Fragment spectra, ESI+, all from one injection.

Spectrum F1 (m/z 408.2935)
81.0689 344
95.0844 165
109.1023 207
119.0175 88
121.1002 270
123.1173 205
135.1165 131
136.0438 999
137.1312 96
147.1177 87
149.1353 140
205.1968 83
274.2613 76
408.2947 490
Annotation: Ion C24H42NO2S+, likely [M+H]+ of C24H41NO2S; structure open. Class: Prenol lipids. tR 8.1 min.
Chance of each structure for C24H41NO2S [M+H]+: COC(=O)C(N)CSCC=C(C)CCC=C(C)CCC=C(C)CCC=C(C)C, p=33% | COC(=O)C(CS)NCC=C(C)CCC=C(C)CCC=C(C)CCC=C(C)C, p=5% | COC(=O)C(N)CSC(C=C(C)CCC=C(C)C)CC=C(C)CCC=C(C)C, p=3% | other, p=59%
Peak assignments: 81.0689 C6H9+ | 109.1023 C8H13+ | 119.0175 C4H7O2S+ | 123.1173 C9H15+ | 135.1165 C10H15+ | 136.0438 C4H10NO2S+ | 147.1177 C11H15+ | 205.1968 C15H25+ | 408.2947 C24H42NO2S+ (precursor)

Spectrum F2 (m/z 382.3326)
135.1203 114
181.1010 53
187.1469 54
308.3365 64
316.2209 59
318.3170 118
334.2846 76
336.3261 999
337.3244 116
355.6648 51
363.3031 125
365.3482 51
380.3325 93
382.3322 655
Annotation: Composition C23H44NO3+; not identified further. tR 8.1 min.
Peak assignments: 318.3170 C22H40N+ (CH2O2 + H2O lost) | 336.3261 C22H42NO+ (CH2O2 lost) | 382.3322 C23H44NO3+ (precursor)

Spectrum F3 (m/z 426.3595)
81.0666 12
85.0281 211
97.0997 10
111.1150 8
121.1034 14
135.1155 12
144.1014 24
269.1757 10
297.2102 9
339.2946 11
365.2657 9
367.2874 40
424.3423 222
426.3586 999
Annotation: Lipid: CAR 18:1 (C25H47NO4, [M+H]+). The chain is known only by its carbons and double bonds. tR 8.1 min.
Peak assignments: 85.0281 C4H5O2+ | 144.1014 C7H14NO2+ | 269.1757 C15H25O4+ | 367.2874 C22H39O4+ (C3H9N lost) | 426.3586 C25H48NO4+ (precursor)

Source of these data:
Sample origin: Mus musculus
MS platform: maXis
Time: 6 months
Genotype: Cd8a knockout
Extract: ethanol-water (9:1)
Method: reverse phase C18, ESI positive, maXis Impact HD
Material: feces
Antibiotics: none
Treatment: high-fat diet
Strain: C57Bl/6
Health: NASH, obesity, CD8KO
Data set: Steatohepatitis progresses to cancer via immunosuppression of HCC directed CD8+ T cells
